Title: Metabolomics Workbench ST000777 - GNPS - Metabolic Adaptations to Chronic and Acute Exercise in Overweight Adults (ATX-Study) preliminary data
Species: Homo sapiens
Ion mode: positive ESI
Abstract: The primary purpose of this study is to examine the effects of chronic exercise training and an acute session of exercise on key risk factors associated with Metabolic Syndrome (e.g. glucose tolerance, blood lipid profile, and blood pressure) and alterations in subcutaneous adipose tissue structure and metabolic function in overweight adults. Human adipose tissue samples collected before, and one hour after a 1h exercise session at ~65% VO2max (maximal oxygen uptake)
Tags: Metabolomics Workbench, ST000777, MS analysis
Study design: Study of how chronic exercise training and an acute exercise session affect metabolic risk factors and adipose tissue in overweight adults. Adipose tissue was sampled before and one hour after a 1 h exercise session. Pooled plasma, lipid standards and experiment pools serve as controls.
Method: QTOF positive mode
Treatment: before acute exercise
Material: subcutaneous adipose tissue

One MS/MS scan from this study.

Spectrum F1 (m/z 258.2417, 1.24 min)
258.2421 100 precursor
230.2473 58 C14H32NO+
240.2316 37 C15H30NO+
223.2037 11
98.9789 9
88.1082 3
Best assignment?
Likely formula C15H31NO2 ([M+H]+, ion C15H32NO2+). Estimated probability 0.71.
Candidates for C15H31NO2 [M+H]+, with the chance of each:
- tradecamide, CN(C)C(=O)CCCCCCCCCCCCO: 0.28
- 3-amino-3-hydroxypentadecan-4-one, CCCCCCCCCCCC(=O)C(N)(O)CC: 0.04
- something else: 0.68
